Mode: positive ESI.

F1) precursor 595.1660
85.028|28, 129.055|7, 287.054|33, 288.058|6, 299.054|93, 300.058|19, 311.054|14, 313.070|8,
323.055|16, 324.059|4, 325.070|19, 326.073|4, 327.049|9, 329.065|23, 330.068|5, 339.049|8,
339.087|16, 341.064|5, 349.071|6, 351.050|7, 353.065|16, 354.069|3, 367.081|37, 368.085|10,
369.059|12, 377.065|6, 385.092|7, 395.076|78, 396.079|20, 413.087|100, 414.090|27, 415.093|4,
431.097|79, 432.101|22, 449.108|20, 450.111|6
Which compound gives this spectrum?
Fragments: 431.097 C21H19O10+, 413.087 C21H17O9+, 299.054 C16H11O6+. Composition C27H31O15+; not identified further. tR 2.7 min.

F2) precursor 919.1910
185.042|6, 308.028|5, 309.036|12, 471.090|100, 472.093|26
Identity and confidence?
Assigned ions: 471.090 C21H20NaO11+, 309.036 C15H10NaO6+, 185.042 C6H10NaO5+. Composition C42H40NaO22+; not identified further. Class: Flavonoids. tR 2.8 min.

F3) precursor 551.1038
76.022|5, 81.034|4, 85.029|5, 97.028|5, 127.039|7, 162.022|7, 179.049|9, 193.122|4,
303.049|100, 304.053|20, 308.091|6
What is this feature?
Formula C24H22O15, ion [M+H]+. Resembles Quercetin 3-O-malonylglucoside (O=C(O)CC(=O)OCC1OC(Oc2c(-c3ccc(O)c(O)c3)oc3cc(O)cc(O)c3c2=O)C(O)C(O)C1O) but not peak for peak; possibly an isomer. Class: Phenylpropanoids and polyketides / Flavonoids. tR 2.8 min.

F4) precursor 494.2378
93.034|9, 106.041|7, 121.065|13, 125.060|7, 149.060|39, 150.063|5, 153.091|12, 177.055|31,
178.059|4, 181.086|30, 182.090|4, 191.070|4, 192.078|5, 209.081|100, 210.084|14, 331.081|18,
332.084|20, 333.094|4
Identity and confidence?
C25H36NO9+; most likely C25H32O9 as [M+NH4]+. No structure assigned. tR 2.8 min.
Candidates for C25H32O9 [M+NH4]+, with the chance of each: 0.12 COc1cc(C(OC(C)=O)C(C)Oc2c(OC)cc(C=CCO)cc2OC)cc(OC)c1OC; 0.88 something else

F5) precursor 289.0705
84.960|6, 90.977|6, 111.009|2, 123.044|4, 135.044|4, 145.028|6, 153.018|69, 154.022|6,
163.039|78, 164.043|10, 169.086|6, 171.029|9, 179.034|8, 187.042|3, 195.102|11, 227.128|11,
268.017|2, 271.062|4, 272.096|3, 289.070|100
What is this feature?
Putatively Eriodictyol (C15H12O6, [M+H]+): O=C1CC(c2ccc(O)c(O)c2)Oc2cc(O)cc(O)c21 The spectrum does not separate it from 3-(3,4-Dihydroxyphenyl)-1-(2,4,6-trihydroxyphenyl)prop-2-en-1-one (O=C(C=Cc1ccc(O)c(O)c1)c1c(O)cc(O)cc1O). Class: Phenylpropanoids and polyketides / Flavonoids. tR 2.8 min.

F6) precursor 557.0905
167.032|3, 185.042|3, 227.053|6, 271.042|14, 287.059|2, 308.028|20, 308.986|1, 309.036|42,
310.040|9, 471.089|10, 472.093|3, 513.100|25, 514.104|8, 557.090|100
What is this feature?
Peaks explained: 513.100 C23H22NaO12+, 471.089 C21H20NaO11+, 309.036 C15H10NaO6+, 271.042 C9H12NaO8+. Level 3: related to the [M+Na]+ ion of Quercetin 3-O-malonylglucoside, O=C(O)CC(=O)OCC1OC(Oc2c(-c3ccc(O)c(O)c3)oc3cc(O)cc(O)c3c2=O)C(O)C(O)C1O, with -O (-15.9949 Da). Likely C24H22O14, observed as [M+Na]+. Most simply one oxygen fewer (a deoxy form), position undetermined. The formula is firmer than the structure. tR 2.9 min.

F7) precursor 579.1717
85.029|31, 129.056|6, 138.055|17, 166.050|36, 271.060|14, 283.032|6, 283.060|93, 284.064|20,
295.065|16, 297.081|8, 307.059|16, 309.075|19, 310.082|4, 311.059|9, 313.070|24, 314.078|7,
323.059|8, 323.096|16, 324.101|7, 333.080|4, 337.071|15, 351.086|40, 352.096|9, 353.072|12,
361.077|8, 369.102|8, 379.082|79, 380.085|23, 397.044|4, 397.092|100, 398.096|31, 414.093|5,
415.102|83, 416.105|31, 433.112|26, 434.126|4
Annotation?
[M+H]+ of C27H30O14. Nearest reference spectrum isovitexin 2''-O-rhamnoside, OC1C(CO)OC(c2c(O)cc3oc(-c4ccc(O)cc4)cc(=O)c3c2O)C(OC2OC(C)C(O)C(O)C2O)C1O; the fit is partial, so an isomer is as likely. The spectrum does not separate it from Vitexin-2''-O-rhamnoside (CC1OC(OC2C(c3c(O)cc(O)c4c(=O)cc(-c5ccc(O)cc5)oc34)OC(CO)C(O)C2O)C(O)C(O)C1O). (Flavonoids). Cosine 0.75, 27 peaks. tR 3.0 min.

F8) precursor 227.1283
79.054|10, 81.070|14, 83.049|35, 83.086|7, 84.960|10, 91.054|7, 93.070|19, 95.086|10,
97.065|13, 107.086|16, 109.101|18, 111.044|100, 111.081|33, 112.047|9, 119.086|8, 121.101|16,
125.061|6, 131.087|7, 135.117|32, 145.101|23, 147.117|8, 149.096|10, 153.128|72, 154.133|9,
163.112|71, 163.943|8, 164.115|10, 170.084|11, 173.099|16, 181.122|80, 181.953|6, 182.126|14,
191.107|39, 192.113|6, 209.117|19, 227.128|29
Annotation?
Peaks explained: 191.107 C12H15O2+, 181.122 C11H17O2+, 163.112 C11H15O+, 153.128 C10H17O+, 111.044 C6H7O2+, 83.049 C5H7O+. C12H19O4+; most likely C12H18O4 as [M+H]+. No structure assigned. tR 3.0 min.

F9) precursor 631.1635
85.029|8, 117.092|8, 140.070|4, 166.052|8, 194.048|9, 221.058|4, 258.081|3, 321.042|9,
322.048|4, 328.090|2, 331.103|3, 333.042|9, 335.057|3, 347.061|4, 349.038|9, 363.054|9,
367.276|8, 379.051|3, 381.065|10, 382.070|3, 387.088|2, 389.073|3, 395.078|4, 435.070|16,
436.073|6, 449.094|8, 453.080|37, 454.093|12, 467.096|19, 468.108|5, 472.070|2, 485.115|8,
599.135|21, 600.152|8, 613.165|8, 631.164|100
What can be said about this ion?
Fragments: 599.135 C27H28NaO14+, 453.080 C21H18NaO10+. Composition C28H32NaO15+; not identified further. tR 3.0 min.

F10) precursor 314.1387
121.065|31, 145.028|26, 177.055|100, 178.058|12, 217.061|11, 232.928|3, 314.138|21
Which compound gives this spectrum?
Putatively feruloyltyramine (C18H19NO4, [M+H]+): COc1cc(C=CC(=O)NCCc2ccc(O)cc2)ccc1O. Class: Phenols. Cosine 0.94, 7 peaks. tR 3.1 min.

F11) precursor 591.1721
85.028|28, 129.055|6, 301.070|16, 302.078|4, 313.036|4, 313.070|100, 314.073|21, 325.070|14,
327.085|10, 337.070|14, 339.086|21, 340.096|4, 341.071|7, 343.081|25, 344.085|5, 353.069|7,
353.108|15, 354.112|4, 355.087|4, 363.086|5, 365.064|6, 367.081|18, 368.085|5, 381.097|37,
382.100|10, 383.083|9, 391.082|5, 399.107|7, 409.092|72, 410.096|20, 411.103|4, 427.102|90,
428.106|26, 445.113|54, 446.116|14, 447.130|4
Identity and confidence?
C28H31O14+; most likely C28H30O14 as [M+H]+. No structure assigned. Class: Flavonoids. tR 3.2 min.
Candidates for C28H30O14 [M+H]+, with the chance of each: 0.13 COc1cc(-c2cc(=O)c3c(O)c(C4OC(C)C(O)C(=O)C4OC4OC(C)C(O)C(O)C4O)c(O)cc3o2)ccc1O (in silico); 0.87 something else

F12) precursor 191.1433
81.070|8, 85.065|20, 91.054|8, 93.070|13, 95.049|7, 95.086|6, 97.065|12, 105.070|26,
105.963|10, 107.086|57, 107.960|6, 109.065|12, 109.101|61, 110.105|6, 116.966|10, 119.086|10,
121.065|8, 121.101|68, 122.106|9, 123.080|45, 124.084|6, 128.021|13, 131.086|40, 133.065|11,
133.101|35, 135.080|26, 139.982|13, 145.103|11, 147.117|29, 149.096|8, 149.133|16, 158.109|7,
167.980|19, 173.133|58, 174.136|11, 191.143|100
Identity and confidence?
Composition C13H19O+; not identified further. tR 3.2 min.

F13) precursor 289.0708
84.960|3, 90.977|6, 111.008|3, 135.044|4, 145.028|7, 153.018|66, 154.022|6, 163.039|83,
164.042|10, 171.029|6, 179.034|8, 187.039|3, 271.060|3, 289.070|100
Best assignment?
Assigned ions: 179.034 C9H7O4+, 171.029 C7H7O5+, 163.039 C9H7O3+, 153.018 C7H5O4+, 145.028 C9H5O2+, 135.044 C8H7O2+. [M+H]+, C15H12O6, O=C1CC(c2ccc(O)c(O)c2)Oc2cc(O)cc(O)c21, Eriodictyol [level 2] Ambiguous: 3-(3,4-Dihydroxyphenyl)-1-(2,4,6-trihydroxyphenyl)prop-2-en-1-one (O=C(C=Cc1ccc(O)c(O)c1)c1c(O)cc(O)cc1O) fits too. Compound class: Phenylpropanoids and polyketides / Flavonoids. tR 3.2 min.

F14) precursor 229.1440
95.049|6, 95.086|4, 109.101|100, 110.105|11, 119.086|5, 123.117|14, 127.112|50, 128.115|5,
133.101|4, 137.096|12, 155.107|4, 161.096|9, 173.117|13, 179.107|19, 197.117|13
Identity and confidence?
C12H21O4+; most likely C12H20O4 as [M+H]+. No structure assigned. Class: Keto acids and derivatives. tR 3.3 min.

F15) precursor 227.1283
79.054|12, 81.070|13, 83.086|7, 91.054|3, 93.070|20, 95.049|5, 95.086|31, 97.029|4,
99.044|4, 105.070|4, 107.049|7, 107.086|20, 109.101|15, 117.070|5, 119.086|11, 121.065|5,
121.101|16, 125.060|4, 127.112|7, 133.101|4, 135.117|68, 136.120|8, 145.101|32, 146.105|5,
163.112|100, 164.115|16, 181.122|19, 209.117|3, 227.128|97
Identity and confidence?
C12H19O4+; most likely C12H18O4 as [M+H]+. No structure assigned. tR 3.3 min.

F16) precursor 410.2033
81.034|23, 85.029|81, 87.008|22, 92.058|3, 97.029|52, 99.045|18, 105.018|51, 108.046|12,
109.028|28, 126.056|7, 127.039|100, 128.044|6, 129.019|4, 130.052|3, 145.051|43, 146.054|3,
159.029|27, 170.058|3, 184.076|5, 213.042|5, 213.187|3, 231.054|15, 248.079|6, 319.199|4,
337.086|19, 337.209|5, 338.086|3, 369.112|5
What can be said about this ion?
Composition C17H32NO10+; not identified further. tR 3.4 min.

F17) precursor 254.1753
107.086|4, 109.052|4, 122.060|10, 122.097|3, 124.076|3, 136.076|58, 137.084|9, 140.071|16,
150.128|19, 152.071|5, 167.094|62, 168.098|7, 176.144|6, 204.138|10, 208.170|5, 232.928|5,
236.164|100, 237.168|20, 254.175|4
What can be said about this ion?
Main product ions: 236.164 C14H22NO2+, 204.138 C13H18NO+, 150.128 C10H16N+, 140.071 C7H10NO2+, 136.076 C8H10NO+, 122.060 C7H8NO+. C14H24NO3+; most likely C14H23NO3 as [M+H]+. No structure assigned. tR 3.4 min.

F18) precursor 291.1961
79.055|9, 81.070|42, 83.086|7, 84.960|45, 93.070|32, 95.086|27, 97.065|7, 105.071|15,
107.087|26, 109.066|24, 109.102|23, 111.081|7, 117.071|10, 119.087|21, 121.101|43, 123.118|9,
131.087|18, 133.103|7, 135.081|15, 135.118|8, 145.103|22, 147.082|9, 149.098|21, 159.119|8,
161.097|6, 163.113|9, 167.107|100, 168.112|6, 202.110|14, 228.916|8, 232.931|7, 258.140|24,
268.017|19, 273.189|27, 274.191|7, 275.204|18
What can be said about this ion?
Fragments: 167.107 C10H15O2+, 121.101 C9H13+, 109.102 C8H13+, 95.086 C7H11+, 93.070 C7H9+, 81.070 C6H9+. Composition C18H27O3+; not identified further. tR 3.5 min.

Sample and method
Organism: Zea mays
Acquired on: Q-Exactive
Preparation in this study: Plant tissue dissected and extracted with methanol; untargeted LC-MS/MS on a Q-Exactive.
Material: corn plant tissue
Extract: methanol
Treatment: untreated control
Dataset: Corn-Bacillus Interaction V
Tags: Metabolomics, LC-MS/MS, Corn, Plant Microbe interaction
